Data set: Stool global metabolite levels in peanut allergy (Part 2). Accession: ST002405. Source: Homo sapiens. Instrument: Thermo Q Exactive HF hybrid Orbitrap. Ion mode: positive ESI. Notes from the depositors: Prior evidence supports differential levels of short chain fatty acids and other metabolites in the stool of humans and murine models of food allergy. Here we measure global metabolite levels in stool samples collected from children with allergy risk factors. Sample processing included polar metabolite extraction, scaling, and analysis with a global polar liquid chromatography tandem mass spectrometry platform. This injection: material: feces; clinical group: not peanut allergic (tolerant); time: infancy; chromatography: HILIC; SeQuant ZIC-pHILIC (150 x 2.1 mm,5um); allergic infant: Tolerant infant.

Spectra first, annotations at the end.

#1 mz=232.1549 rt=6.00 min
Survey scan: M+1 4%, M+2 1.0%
mz 60.0816 intensity 0.09 = C3H10N+
mz 85.0291 intensity 1.00 = C4H5O2+
mz 173.0810 intensity 0.30 = C8H13O4+ (C3H9N lost)
mz 232.1544 intensity 0.94 = C11H22NO4+ (precursor)
#2 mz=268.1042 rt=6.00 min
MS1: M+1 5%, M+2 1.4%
mz 119.0355 intensity 0.04
mz 136.0619 intensity 1.00 = C5H6N5+
mz 227.1037 intensity 0.03
mz 268.1038 intensity 0.26 = C10H14N5O4+ (precursor)
#3 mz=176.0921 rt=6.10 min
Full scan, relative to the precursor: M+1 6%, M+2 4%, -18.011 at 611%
mz 56.0503 intensity 0.26 = C3H6N+
mz 57.0343 intensity 0.07 = C3H5O+
mz 74.0608 intensity 0.59 = C3H8NO+
mz 102.0554 intensity 0.60 = C4H8NO2+ (C3H6O2 lost)
mz 120.0657 intensity 1.00 = C4H10NO3+ (C3H4O lost)
mz 130.0652 intensity 0.52
mz 130.0868 intensity 0.16 = C6H12NO2+ (CH2O2 lost)
mz 140.0707 intensity 0.06 = C7H10NO2+ (2 H2O lost)
mz 158.0812 intensity 0.42 = C7H12NO3+ (H2O lost)
mz 176.0911 intensity 0.09 = C7H14NO4+ (precursor)
#4 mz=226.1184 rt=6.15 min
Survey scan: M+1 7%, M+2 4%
mz 83.0611 intensity 0.51 = C4H7N2+
mz 95.0610 intensity 0.66 = C5H7N2+
mz 109.0635 intensity 0.19 = C5H7N3+•
mz 140.0162 intensity 0.19
mz 164.1181 intensity 0.19 = C9H14N3+ (CH2O3 lost)
mz 166.0321 intensity 0.45
mz 180.1132 intensity 0.64 = C9H14N3O+ (CH2O2 lost)
mz 182.1289 intensity 1.00 = C9H16N3O+ (CO2 lost)
mz 208.0428 intensity 0.44
mz 226.1175 intensity 0.51 = C10H16N3O3+ (precursor)
#5 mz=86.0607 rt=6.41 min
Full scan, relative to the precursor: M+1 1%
mz 68.0504 intensity 0.01 = C4H6N+ (H2O lost)
mz 69.0343 intensity 0.06 = C4H5O+ (NH3 lost)
mz 77.9221 intensity 0.01
mz 77.9301 intensity 0.01
mz 77.9762 intensity 0.01
mz 77.9914 intensity 0.01
mz 86.0608 intensity 1.00 = C4H8NO+ (precursor)
#6 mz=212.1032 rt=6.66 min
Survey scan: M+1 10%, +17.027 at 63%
mz 58.0659 intensity 0.15
mz 72.0813 intensity 0.13
mz 83.0608 intensity 0.10 = C4H7N2+ (piece *Cc1c[nH]cn1)
mz 90.0918 intensity 0.11
mz 95.0607 intensity 0.09 = C5H7N2+
mz 110.0717 intensity 1.00 = C5H8N3+ histidine immonium
mz 123.0111 intensity 0.13
mz 156.0771 intensity 0.60 = C6H10N3O2+ (piece *NC(Cc1c[nH]cn1)C(=O)O)
mz 166.0978 intensity 0.53 = C8H12N3O+ (CH2O2 lost)
mz 194.0923 intensity 0.15 = C9H12N3O2+ (H2O lost)
#7 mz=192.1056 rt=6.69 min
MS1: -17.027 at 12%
mz 61.0115 intensity 0.17 = C2H5S+
mz 69.0707 intensity 0.46 = C5H9+
mz 73.0656 intensity 0.08 = C4H9O+
mz 97.0654 intensity 0.10 = C6H9O+ (C2H9NOS lost)
mz 115.0756 intensity 0.32 = C6H11O2+ (C2H7NS lost)
mz 175.0789 intensity 1.00 = C8H15O2S+ (NH3 lost)
#8 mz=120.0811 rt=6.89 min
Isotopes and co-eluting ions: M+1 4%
mz 74.0610 intensity 0.01
mz 91.0549 intensity 0.05 = C7H7+ (CH3N lost)
mz 93.0705 intensity 0.07 = C7H9+ (HCN lost)
mz 95.0498 intensity 0.03
mz 103.0548 intensity 0.38 = C8H7+ (NH3 lost)
mz 105.0452 intensity 0.02
mz 120.0812 intensity 1.00 = C8H10N+ (precursor)
#9 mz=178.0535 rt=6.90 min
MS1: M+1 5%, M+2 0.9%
mz 58.9960 intensity 0.06 = C2H3S+
mz 68.0504 intensity 0.13 = C4H6N+
mz 73.0115 intensity 0.31 = C3H5S+
mz 88.0400 intensity 0.81 = C3H6NO2+ (C3H6OS lost)
mz 91.0219 intensity 1.00 = C3H7OS+ (C3H5NO2 lost)
mz 114.0553 intensity 0.05 = C5H8NO2+ (CH4OS lost)
mz 178.0534 intensity 0.20 = C6H12NO3S+ (precursor)
#10 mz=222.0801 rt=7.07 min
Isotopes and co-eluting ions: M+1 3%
mz 60.0453 intensity 0.09 = C2H6NO+
mz 72.0451 intensity 0.07 = C3H6NO+
mz 87.0269 intensity 0.21 = C4H7S+
mz 90.0556 intensity 0.29 = C3H8NO2+
mz 128.0531 intensity 0.18 = C6H10NS+ (C2H6O4 lost)
mz 140.0530 intensity 0.07 = C7H10NS+ (CH6O4 lost)
mz 174.0585 intensity 1.00 = C7H12NO2S+ (CH4O2 lost)
mz 176.0728 intensity 0.12
mz 186.0586 intensity 0.38 = C8H12NO2S+ (2 H2O lost)
mz 222.0794 intensity 0.88 = C8H16NO4S+ (precursor)
#11 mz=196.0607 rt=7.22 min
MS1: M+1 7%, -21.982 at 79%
mz 65.0394 intensity 0.06 = C5H5+
mz 111.0447 intensity 0.04
mz 121.0288 intensity 1.00 = C7H5O2+ (C2H5NO2 lost)
mz 196.0603 intensity 0.06 = C9H10NO4+ (precursor)
#12 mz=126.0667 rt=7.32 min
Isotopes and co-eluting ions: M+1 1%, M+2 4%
mz 68.0136 intensity 0.01
mz 69.0455 intensity 0.01 = C3H5N2+ (C2H3NO lost)
mz 83.0611 intensity 0.01
mz 95.0245 intensity 0.05 = C4H3N2O+ (CH5N lost)
mz 109.0400 intensity 0.18 = C5H5N2O+ (NH3 lost)
mz 126.0664 intensity 1.00 = C5H8N3O+ (precursor)

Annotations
1 (232.1549): Fragments are those of a acylcarnitine. Mass fits CAR 4:0, C11H21NO4, as [M+H]+. Branching and the place of the chain on the backbone are not determined.
2 (268.1042): Composition C10H14N5O4+; not identified further.
Candidates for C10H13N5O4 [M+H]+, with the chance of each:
- Adenosine, Nc1ncnc2c1ncn2C1OC(CO)C(O)C1O, p=0.27
- 2-(hydroxymethyl)-5-(2-imino-1H-purin-9-yl)oxolane-3,4-diol, N=c1nc2c(c[nH]1)ncn2C1OC(CO)C(O)C1O, p=0.04
- something else, p=0.69
3 (176.0921): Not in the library, but it fragments like 2 -(Butylamido)-4-hydroxybutanoic acid (CCCC(=O)NC(CCO)C(=O)O) offset by -14.0157 = -CH2. Formula C7H13NO4, [M+H]+. Reads as one CH2 fewer (demethylated form or lower homolog). The link is tentative.
4 (226.1184): Likely formula C10H15N3O3 ([M+H]+, ion C10H16N3O3+). Class: Carboxylic acids and derivatives.
Candidates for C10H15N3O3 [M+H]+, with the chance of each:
- CC(=O)C(C)NC(Cc1cnc[nH]1)C(=O)O (in silico), p=0.11
- something else, p=0.89
5 (86.0607): Composition C4H8NO+; not identified further. May be an in-source fragment.
6 (212.1032): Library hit: CCC(=O)NC(Cc1c[nH]cn1)C(=O)O; C9H13N3O3; [M+H]+.
7 (192.1056): Composition C8H18NO2S+; not identified further.
8 (120.0811): Composition C8H10N+; not identified further. May be an in-source fragment.
9 (178.0535): Composition C6H12NO3S+; not identified further. Class: Carboxylic acids and derivatives.
10 (222.0801): Likely formula C8H15NO4S ([M+H]+, ion C8H16NO4S+). Class: Carboxylic acids and derivatives.
Candidates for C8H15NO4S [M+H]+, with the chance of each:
- CC1(C)SC(C(O)CO)NC1C(=O)O (in silico), p=0.15
- CC1(C)SC(CO)(CO)NC1C(=O)O, p=0.04
- something else, p=0.81
11 (196.0607): Composition C9H10NO4+; not identified further.
12 (126.0667): Composition C5H8N3O+; not identified further. Class: Diazines.
